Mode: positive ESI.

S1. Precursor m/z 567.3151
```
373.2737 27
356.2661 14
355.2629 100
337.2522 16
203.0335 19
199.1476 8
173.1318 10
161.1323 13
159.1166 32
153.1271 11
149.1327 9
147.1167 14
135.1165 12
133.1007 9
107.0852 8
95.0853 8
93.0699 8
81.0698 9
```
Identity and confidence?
Composition C30H47O10+; not identified further. Class: Steroids and steroid derivatives. Confidence 1.00. RT 4.3 min.
Assigned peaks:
81.0698 = C6H9+
93.0699 = C7H9+
95.0853 = C7H11+
107.0852 = C8H11+
133.1007 = C10H13+
135.1165 = C10H15+
147.1167 = C11H15+
149.1327 = C11H17+
153.1271 = C10H17O+
159.1166 = C12H15+
161.1323 = C12H17+
173.1318 = C13H17+
199.1476 = C15H19+
203.0335 = C11H7O4+
337.2522 = C24H33O+
355.2629 = C24H35O2+
373.2737 = C24H37O3+

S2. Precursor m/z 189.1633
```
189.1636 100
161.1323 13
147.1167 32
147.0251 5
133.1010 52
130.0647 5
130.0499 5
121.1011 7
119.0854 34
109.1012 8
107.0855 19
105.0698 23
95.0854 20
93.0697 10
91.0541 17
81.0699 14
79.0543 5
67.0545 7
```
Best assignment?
Composition C14H21+; not identified further. May be an in-source fragment. Confidence 1.00. RT 4.4 min.
Assigned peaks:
67.0545 = C5H7+
79.0543 = C6H7+
81.0699 = C6H9+
91.0541 = C7H7+ loss of C7H14
93.0697 = C7H9+ loss of C7H12
95.0854 = C7H11+ loss of C7H10
105.0698 = C8H9+ loss of C6H12
107.0855 = C8H11+ loss of C6H10
109.1012 = C8H13+ loss of C6H8
119.0854 = C9H11+ loss of C5H10
121.1011 = C9H13+ loss of C5H8
133.1010 = C10H13+ loss of C4H8
147.1167 = C11H15+ loss of C3H6
161.1323 = C12H17+ loss of C2H4
189.1636 = precursor

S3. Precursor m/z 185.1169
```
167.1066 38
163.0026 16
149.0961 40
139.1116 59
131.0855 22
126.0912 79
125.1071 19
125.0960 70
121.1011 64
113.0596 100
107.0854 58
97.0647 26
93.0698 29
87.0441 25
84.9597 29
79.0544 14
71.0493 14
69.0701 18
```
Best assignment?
Composition C10H17O3+; not identified further. Confidence 1.00. RT 4.2 min.
Assigned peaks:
69.0701 = C5H9+
71.0493 = C4H7O+
79.0544 = C6H7+
87.0441 = C4H7O2+ loss of C6H10O
93.0698 = C7H9+ loss of C3H8O3
97.0647 = C6H9O+ loss of C4H8O2
107.0854 = C8H11+ loss of C2H6O3
113.0596 = C6H9O2+ loss of C4H8O
121.1011 = C9H13+ loss of CH2O2 + H2O
125.0960 = C8H13O+ loss of C2H4O2
131.0855 = C10H11+ loss of 3 H2O
139.1116 = C9H15O+ loss of CH2O2
149.0961 = C10H13O+ loss of 2 H2O
167.1066 = C10H15O2+ loss of H2O

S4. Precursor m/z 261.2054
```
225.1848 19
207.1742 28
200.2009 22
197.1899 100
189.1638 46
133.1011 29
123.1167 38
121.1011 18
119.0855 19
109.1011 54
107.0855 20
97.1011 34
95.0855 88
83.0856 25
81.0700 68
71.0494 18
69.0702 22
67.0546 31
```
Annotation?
Likely formula C14H28O4 ([M+H]+, ion C14H29O4+). Confidence 1.00. RT 4.2 min.
Possible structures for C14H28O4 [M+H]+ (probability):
2,14-dihydroxytetradecanoic acid, O=C(O)C(O)CCCCCCCCCCCCO, p=0.43
not listed, p=0.57
Assigned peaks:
67.0546 = C5H7+
69.0702 = C5H9+
71.0494 = C4H7O+
81.0700 = C6H9+
83.0856 = C6H11+
95.0855 = C7H11+
97.1011 = C7H13+
107.0855 = C8H11+
109.1011 = C8H13+
119.0855 = C9H11+
121.1011 = C9H13+
123.1167 = C9H15+
133.1011 = C10H13+
189.1638 = C14H21+ loss of H8O4
197.1899 = C13H25O+ loss of CH2O2 + H2O
207.1742 = C14H23O+ loss of 3 H2O
225.1848 = C14H25O2+ loss of 2 H2O

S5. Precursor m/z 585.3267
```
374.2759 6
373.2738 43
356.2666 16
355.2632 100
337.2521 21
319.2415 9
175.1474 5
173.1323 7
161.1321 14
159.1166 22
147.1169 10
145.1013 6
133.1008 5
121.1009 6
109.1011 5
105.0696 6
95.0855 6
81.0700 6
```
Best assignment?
Likely formula C30H48O11 ([M+H]+, ion C30H49O11+). Class: Steroids and steroid derivatives. Confidence 0.72. RT 4.4 min.
Possible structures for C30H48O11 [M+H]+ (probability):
hyocholate 6-O-(beta-glucuronate), CC(CCC(=O)O)C1CCC2C3C(O)C(OC4OC(C(=O)O)C(O)C(O)C4O)C4CC(O)CCC4(C)C3CCC12C, p=0.08
CC(CCC(=O)O)C1CCC2C3C(OC4OC(C(=O)O)C(O)C(O)C4O)C(O)C4CC(O)CCC4(C)C3CCC12C, p=0.06
not listed, p=0.86
Assigned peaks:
81.0700 = C6H9+
95.0855 = C7H11+
105.0696 = C8H9+
109.1011 = C8H13+
121.1009 = C9H13+
133.1008 = C10H13+
145.1013 = C11H13+
147.1169 = C11H15+
159.1166 = C12H15+
161.1321 = C12H17+
173.1323 = C13H17+
175.1474 = C13H19+
319.2415 = C24H31+
355.2632 = C24H35O2+
373.2738 = C24H37O3+

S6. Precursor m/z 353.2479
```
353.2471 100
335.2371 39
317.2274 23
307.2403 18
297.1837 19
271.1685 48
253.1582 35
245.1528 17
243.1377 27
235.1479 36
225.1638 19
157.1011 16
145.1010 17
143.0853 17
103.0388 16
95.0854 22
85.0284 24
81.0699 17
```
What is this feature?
Composition C24H33O2+; not identified further. Class: Steroids and steroid derivatives. Confidence 0.99. RT 4.6 min.
Assigned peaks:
81.0699 = C6H9+
85.0284 = C4H5O2+
95.0854 = C7H11+
143.0853 = C11H11+
145.1010 = C11H13+
157.1011 = C12H13+
225.1638 = C17H21+
235.1479 = C18H19+
243.1377 = C16H19O2+
245.1528 = C16H21O2+
253.1582 = C18H21O+
271.1685 = C18H23O2+ loss of C6H10
297.1837 = C20H25O2+ loss of C4H8
307.2403 = C23H31+ loss of CH2O2
317.2274 = C24H29+ loss of 2 H2O
335.2371 = C24H31O+ loss of H2O
353.2471 = precursor

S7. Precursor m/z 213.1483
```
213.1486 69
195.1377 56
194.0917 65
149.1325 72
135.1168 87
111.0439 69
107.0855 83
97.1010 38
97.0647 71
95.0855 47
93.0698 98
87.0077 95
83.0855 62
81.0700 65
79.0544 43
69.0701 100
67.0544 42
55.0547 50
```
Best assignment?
The ion is best explained as C12H21O3+. RT 4.5 min.
Assigned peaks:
55.0547 = C4H7+
67.0544 = C5H7+
69.0701 = C5H9+
79.0544 = C6H7+
81.0700 = C6H9+
83.0855 = C6H11+
87.0077 = C3H3O3+
93.0698 = C7H9+
95.0855 = C7H11+
97.0647 = C6H9O+
97.1010 = C7H13+
107.0855 = C8H11+
111.0439 = C6H7O2+
135.1168 = C10H15+ loss of C2H6O3
149.1325 = C11H17+ loss of CH2O2 + H2O
195.1377 = C12H19O2+ loss of H2O
213.1486 = precursor

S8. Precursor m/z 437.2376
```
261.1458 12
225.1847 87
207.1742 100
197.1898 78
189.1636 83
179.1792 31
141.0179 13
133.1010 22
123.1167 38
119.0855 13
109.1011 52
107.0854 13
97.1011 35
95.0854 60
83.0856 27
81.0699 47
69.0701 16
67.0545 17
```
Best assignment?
Likely formula C20H36O10 ([M+H]+, ion C20H37O10+). Class: Fatty Acyls. Confidence 0.97. RT 4.2 min.
Assigned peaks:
67.0545 = C5H7+
69.0701 = C5H9+
81.0699 = C6H9+
83.0856 = C6H11+
95.0854 = C7H11+
97.1011 = C7H13+
107.0854 = C8H11+
109.1011 = C8H13+
119.0855 = C9H11+
123.1167 = C9H15+
133.1010 = C10H13+
141.0179 = C6H5O4+
179.1792 = C13H23+
189.1636 = C14H21+
197.1898 = C13H25O+
207.1742 = C14H23O+
225.1847 = C14H25O2+

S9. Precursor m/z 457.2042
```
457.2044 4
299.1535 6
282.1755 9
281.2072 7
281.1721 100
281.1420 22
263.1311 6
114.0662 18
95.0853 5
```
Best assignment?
Likely formula C20H34O10 ([M+Na]+, ion C20H34NaO10+). Class: Fatty Acyls. This ion alone may not settle the call. Confidence 0.93. RT 4.5 min.
Assigned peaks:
95.0853 = C7H11+
281.1721 = C14H26NaO4+
281.2072 = C15H30NaO3+
457.2044 = precursor

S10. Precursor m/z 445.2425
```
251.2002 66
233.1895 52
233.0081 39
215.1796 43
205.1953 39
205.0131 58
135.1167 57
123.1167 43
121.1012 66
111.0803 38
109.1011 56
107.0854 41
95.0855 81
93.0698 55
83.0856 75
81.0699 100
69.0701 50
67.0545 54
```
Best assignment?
Composition C22H37O9+; not identified further. Confidence 0.96. RT 4.4 min.
Assigned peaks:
67.0545 = C5H7+
69.0701 = C5H9+
81.0699 = C6H9+
83.0856 = C6H11+
93.0698 = C7H9+
95.0855 = C7H11+
107.0854 = C8H11+
109.1011 = C8H13+
111.0803 = C7H11O+
121.1012 = C9H13+
123.1167 = C9H15+
135.1167 = C10H15+
205.1953 = C15H25+
215.1796 = C16H23+
233.1895 = C16H25O+
251.2002 = C16H27O2+

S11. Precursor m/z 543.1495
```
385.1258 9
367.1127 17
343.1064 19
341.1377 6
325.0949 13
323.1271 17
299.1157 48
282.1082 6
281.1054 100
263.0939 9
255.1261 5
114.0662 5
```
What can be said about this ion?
Unknown. RT 4.5 min.

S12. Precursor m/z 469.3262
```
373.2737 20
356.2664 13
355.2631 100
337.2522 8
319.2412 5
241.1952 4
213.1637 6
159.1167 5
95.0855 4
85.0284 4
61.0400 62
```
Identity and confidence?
Likely formula C25H41NO6 ([M+NH4]+, ion C25H45N2O6+). Confidence 0.84. RT 4.3 min.
Possible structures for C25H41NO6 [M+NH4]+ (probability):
CC(CCC(=O)O)C1CCC2C3C(O)CC4CC(OC(N)=O)CCC4(C)C3CC(O)C12C (in silico), p=0.22
not listed, p=0.78
Assigned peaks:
85.0284 = C4H5O2+
95.0855 = C7H11+
159.1167 = C12H15+
213.1637 = C16H21+
241.1952 = C18H25+
319.2412 = C24H31+
337.2522 = C24H33O+
355.2631 = C24H35O2+
373.2737 = C24H37O3+ loss of CH8N2O3

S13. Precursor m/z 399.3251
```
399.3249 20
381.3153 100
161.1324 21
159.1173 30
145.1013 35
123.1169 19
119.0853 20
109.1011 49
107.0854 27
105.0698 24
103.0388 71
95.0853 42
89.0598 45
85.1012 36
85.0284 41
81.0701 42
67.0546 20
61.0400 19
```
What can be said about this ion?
Composition C27H43O2+; not identified further. Confidence 0.99. RT 4.7 min.
Assigned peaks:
67.0546 = C5H7+
81.0701 = C6H9+
85.0284 = C4H5O2+
85.1012 = C6H13+
95.0853 = C7H11+
105.0698 = C8H9+
107.0854 = C8H11+
109.1011 = C8H13+
119.0853 = C9H11+
123.1169 = C9H15+
145.1013 = C11H13+
159.1173 = C12H15+
161.1324 = C12H17+
381.3153 = C27H41O+ loss of H2O
399.3249 = precursor

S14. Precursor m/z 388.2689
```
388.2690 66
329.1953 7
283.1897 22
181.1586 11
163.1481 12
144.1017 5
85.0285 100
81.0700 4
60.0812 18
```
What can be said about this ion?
Lipid: CAR 13:1;O2 (C20H37NO6, [M+H]+). RT 4.5 min.
Assigned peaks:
60.0812 = C3H10N+
81.0700 = C6H9+
85.0285 = C4H5O2+
144.1017 = C7H14NO2+
163.1481 = C12H19+
181.1586 = C12H21O+
283.1897 = C16H27O4+
329.1953 = C17H29O6+ loss of C3H9N
388.2690 = precursor

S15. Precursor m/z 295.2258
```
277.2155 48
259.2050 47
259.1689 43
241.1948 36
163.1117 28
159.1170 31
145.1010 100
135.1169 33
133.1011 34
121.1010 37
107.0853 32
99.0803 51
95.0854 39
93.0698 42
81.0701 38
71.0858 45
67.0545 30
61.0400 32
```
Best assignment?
Composition C18H31O3+; not identified further. Confidence 1.00. RT 4.3 min.
Assigned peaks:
67.0545 = C5H7+
71.0858 = C5H11+
81.0701 = C6H9+
93.0698 = C7H9+
95.0854 = C7H11+
99.0803 = C6H11O+
107.0853 = C8H11+
121.1010 = C9H13+
133.1011 = C10H13+
135.1169 = C10H15+
145.1010 = C11H13+
159.1170 = C12H15+
163.1117 = C11H15O+
241.1948 = C18H25+ loss of 3 H2O
259.2050 = C18H27O+ loss of 2 H2O
277.2155 = C18H29O2+ loss of H2O

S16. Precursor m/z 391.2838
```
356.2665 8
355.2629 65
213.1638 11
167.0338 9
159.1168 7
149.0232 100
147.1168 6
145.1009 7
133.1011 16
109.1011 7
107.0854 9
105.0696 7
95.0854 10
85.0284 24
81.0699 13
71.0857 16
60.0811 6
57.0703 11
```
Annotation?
Composition C24H39O4+; not identified further. Class: Steroids and steroid derivatives. Confidence 1.00. RT 4.5 min.
Assigned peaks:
57.0703 = C4H9+
71.0857 = C5H11+
81.0699 = C6H9+
85.0284 = C4H5O2+
95.0854 = C7H11+
105.0696 = C8H9+
107.0854 = C8H11+
109.1011 = C8H13+
133.1011 = C10H13+
145.1009 = C11H13+
147.1168 = C11H15+
149.0232 = C8H5O3+
159.1168 = C12H15+
167.0338 = C8H7O4+
213.1638 = C16H21+
355.2629 = C24H35O2+ loss of 2 H2O

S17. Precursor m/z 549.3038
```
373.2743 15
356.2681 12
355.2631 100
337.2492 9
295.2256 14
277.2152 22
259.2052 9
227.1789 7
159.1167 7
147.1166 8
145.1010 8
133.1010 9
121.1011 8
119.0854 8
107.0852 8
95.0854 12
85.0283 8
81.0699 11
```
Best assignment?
Composition C30H45O9+; not identified further. Class: Steroids and steroid derivatives. Confidence 0.99. RT 4.5 min.
Assigned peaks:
81.0699 = C6H9+
85.0283 = C4H5O2+
95.0854 = C7H11+
107.0852 = C8H11+
119.0854 = C9H11+
121.1011 = C9H13+
133.1010 = C10H13+
145.1010 = C11H13+
147.1166 = C11H15+
159.1167 = C12H15+
227.1789 = C17H23+
259.2052 = C18H27O+
277.2152 = C18H29O2+
295.2256 = C18H31O3+
355.2631 = C24H35O2+
373.2743 = C24H37O3+

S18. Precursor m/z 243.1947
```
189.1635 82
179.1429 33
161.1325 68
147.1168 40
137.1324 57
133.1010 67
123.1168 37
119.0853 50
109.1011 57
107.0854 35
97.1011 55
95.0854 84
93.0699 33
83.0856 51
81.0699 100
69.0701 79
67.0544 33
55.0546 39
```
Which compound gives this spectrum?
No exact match. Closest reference: 12-Hydroxy lauric acid, O=C(O)CCCCCCCCCCCO ([M+H]+ 217.1798), shifted by +26.0157 (+C2H2). (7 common, 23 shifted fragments) Likely C14H26O3, observed as [M+H]+. The scaffold is a hypothesis. RT 4.4 min.
Assigned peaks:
55.0546 = C4H7+
67.0544 = C5H7+
69.0701 = C5H9+
81.0699 = C6H9+
83.0856 = C6H11+
93.0699 = C7H9+
95.0854 = C7H11+
97.1011 = C7H13+
107.0854 = C8H11+
109.1011 = C8H13+
119.0853 = C9H11+
123.1168 = C9H15+
133.1010 = C10H13+
137.1324 = C10H17+
147.1168 = C11H15+ loss of C3H12O3
161.1325 = C12H17+ loss of C2H10O3
189.1635 = C14H21+ loss of 3 H2O

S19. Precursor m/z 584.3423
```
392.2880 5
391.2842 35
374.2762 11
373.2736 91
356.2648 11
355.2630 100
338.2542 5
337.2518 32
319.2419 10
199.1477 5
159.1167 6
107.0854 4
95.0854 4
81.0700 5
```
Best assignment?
Likely formula C30H46O10 ([M+NH4]+, ion C30H50NO10+). Class: Steroids and steroid derivatives. Confidence 0.98. RT 4.6 min.
Assigned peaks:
81.0700 = C6H9+
95.0854 = C7H11+
107.0854 = C8H11+
159.1167 = C12H15+
199.1477 = C15H19+
319.2419 = C24H31+
355.2630 = C24H35O2+
373.2736 = C24H37O3+
391.2842 = C24H39O4+

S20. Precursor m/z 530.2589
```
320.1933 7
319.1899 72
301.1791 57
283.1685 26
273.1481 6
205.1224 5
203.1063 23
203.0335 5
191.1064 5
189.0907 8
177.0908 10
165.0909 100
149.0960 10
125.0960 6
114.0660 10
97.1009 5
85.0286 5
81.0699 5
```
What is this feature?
Likely formula C25H36O11 ([M+NH4]+, ion C25H40NO11+). Confidence 0.98. RT 4.3 min.
Assigned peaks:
81.0699 = C6H9+
85.0286 = C4H5O2+
97.1009 = C7H13+
125.0960 = C8H13O+
149.0960 = C10H13O+
165.0909 = C10H13O2+
177.0908 = C11H13O2+
189.0907 = C12H13O2+
191.1064 = C12H15O2+
203.0335 = C11H7O4+
203.1063 = C13H15O2+
205.1224 = C13H17O2+
273.1481 = C17H21O3+
283.1685 = C19H23O2+
301.1791 = C19H25O3+
319.1899 = C19H27O4+

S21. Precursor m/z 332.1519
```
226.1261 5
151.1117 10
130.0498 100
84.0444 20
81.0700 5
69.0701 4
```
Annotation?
Likely formula C15H25NO5S ([M+H]+, ion C15H26NO5S+). Class: Carboxylic acids and derivatives. Confidence 0.97. RT 4.2 min.
Assigned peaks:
69.0701 = C5H9+
81.0700 = C6H9+
84.0444 = C4H6NO+
130.0498 = C5H8NO3+
151.1117 = C10H15O+
226.1261 = C12H20NOS+

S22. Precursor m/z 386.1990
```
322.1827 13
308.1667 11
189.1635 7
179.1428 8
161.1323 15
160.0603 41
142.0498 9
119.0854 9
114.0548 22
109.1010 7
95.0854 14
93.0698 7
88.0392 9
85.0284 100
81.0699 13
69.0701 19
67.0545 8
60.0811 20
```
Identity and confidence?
Ion formula probably C19H32NO5S+. Confidence 0.81. RT 4.4 min.
Assigned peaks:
60.0811 = C3H10N+
67.0545 = C5H7+
69.0701 = C5H9+
81.0699 = C6H9+
85.0284 = C4H5O2+
88.0392 = C3H6NO2+
93.0698 = C7H9+
95.0854 = C7H11+
109.1010 = C8H13+
114.0548 = C5H8NO2+
119.0854 = C9H11+
142.0498 = C6H8NO3+
160.0603 = C6H10NO4+
161.1323 = C12H17+
179.1428 = C12H19O+
189.1635 = C14H21+
308.1667 = C17H26NO2S+ loss of C2H6O3
322.1827 = C18H28NO2S+ loss of CH2O2 + H2O

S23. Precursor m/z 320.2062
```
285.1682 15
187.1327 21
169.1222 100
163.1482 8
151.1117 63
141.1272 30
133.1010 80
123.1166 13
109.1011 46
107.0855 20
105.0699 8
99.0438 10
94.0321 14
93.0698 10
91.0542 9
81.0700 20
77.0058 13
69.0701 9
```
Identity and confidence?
Composition C15H30NO6+; not identified further. Confidence 0.99. RT 4.6 min.
Assigned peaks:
69.0701 = C5H9+
81.0700 = C6H9+
91.0542 = C7H7+
93.0698 = C7H9+
99.0438 = C5H7O2+
105.0699 = C8H9+
107.0855 = C8H11+
109.1011 = C8H13+
123.1166 = C9H15+
133.1010 = C10H13+
141.1272 = C9H17O+
151.1117 = C10H15O+
163.1482 = C12H19+
169.1222 = C10H17O2+
187.1327 = C10H19O3+
285.1682 = C15H25O5+ loss of H2O + NH3

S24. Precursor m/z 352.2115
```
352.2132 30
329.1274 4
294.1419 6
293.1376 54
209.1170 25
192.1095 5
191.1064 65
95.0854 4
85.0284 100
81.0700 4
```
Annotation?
Composition C19H30NO5+; not identified further. Confidence 0.98. RT 4.4 min.
Assigned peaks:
81.0700 = C6H9+
85.0284 = C4H5O2+
95.0854 = C7H11+
191.1064 = C12H15O2+
209.1170 = C12H17O3+
293.1376 = C16H21O5+ loss of C3H9N
352.2132 = precursor

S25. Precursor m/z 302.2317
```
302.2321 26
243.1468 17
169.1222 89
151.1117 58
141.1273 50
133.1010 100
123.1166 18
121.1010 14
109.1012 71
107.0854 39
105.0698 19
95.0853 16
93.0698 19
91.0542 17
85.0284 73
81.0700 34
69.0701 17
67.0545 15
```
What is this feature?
Ion formula probably C16H32NO4+. Confidence 0.76. RT 4.6 min.
Assigned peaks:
67.0545 = C5H7+
69.0701 = C5H9+
81.0700 = C6H9+
85.0284 = C4H5O2+
91.0542 = C7H7+
93.0698 = C7H9+
95.0853 = C7H11+
105.0698 = C8H9+
107.0854 = C8H11+
109.1012 = C8H13+
121.1010 = C9H13+
123.1166 = C9H15+
133.1010 = C10H13+
141.1273 = C9H17O+
151.1117 = C10H15O+
169.1222 = C10H17O2+
302.2321 = precursor

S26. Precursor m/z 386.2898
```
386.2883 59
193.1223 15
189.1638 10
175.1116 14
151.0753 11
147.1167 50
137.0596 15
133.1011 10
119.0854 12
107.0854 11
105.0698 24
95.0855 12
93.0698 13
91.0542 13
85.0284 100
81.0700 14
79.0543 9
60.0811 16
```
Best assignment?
Fragments are those of a acylcarnitine. Mass fits CAR 14:1;O, C21H39NO5, as [M+H]+. The places of the oxygens and of any double bond are not determined. RT 4.2 min.
Assigned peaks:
60.0811 = C3H10N+
79.0543 = C6H7+
81.0700 = C6H9+
85.0284 = C4H5O2+
91.0542 = C7H7+
93.0698 = C7H9+
95.0855 = C7H11+
105.0698 = C8H9+
107.0854 = C8H11+
119.0854 = C9H11+
133.1011 = C10H13+
137.0596 = C8H9O2+
147.1167 = C11H15+
151.0753 = C9H11O2+
175.1116 = C12H15O+
189.1638 = C14H21+
193.1223 = C12H17O2+
386.2883 = precursor

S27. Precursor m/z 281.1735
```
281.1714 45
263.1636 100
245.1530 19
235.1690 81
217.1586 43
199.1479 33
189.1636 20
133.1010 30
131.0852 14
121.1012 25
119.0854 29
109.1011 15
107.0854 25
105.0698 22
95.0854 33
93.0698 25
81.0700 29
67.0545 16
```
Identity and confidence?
Composition C16H25O4+; not identified further. Confidence 1.00. RT 4.3 min.
Assigned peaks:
67.0545 = C5H7+
81.0700 = C6H9+
93.0698 = C7H9+
95.0854 = C7H11+
105.0698 = C8H9+
107.0854 = C8H11+
109.1011 = C8H13+
119.0854 = C9H11+
121.1012 = C9H13+
131.0852 = C10H11+
133.1010 = C10H13+
189.1636 = C14H21+ loss of C2H4O4
199.1479 = C15H19+ loss of CH6O4
217.1586 = C15H21O+ loss of CH2O2 + H2O
235.1690 = C15H23O2+ loss of CH2O2
245.1530 = C16H21O2+ loss of 2 H2O
263.1636 = C16H23O3+ loss of H2O
281.1714 = precursor

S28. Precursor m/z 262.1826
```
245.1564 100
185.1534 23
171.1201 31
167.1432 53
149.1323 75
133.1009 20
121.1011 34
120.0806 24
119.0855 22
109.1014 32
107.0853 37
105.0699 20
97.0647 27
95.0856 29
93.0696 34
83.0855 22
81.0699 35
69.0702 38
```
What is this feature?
The ion is best explained as C13H28NO2S+. RT 4.4 min.
Assigned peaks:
69.0702 = C5H9+
81.0699 = C6H9+
83.0855 = C6H11+
93.0696 = C7H9+
95.0856 = C7H11+
97.0647 = C6H9O+
105.0699 = C8H9+
107.0853 = C8H11+
109.1014 = C8H13+
119.0855 = C9H11+
120.0806 = C8H10N+
121.1011 = C9H13+
133.1009 = C10H13+
149.1323 = C11H17+
167.1432 = C11H19O+ loss of C2H9NOS
171.1201 = C10H19S+ loss of C3H9NO2
185.1534 = C11H21O2+ loss of C2H7NS
245.1564 = C13H25O2S+ loss of NH3

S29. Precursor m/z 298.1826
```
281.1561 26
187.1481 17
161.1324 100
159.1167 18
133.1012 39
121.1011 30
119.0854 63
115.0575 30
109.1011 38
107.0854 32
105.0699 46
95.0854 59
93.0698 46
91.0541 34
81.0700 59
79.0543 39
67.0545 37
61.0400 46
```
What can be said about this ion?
Ion formula probably C16H28NO2S+. This ion alone may not settle the call. Confidence 0.54. RT 4.6 min.
Assigned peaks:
67.0545 = C5H7+
79.0543 = C6H7+
81.0700 = C6H9+
91.0541 = C7H7+
93.0698 = C7H9+
95.0854 = C7H11+
105.0699 = C8H9+
107.0854 = C8H11+
109.1011 = C8H13+
115.0575 = C6H11S+
119.0854 = C9H11+
121.1011 = C9H13+
133.1012 = C10H13+
159.1167 = C12H15+
161.1324 = C12H17+
187.1481 = C14H19+
281.1561 = C16H25O2S+ loss of NH3

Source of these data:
Source: Homo sapiens
Instrument: Q Exactive
Material: urine
Method: C18 RP-UHPLC, positive mode, Q Exactive
Clinical group: no diabetes, overweight
Project: IIN - Seed Urine Data
Tags: Urine, Diabetes, Human
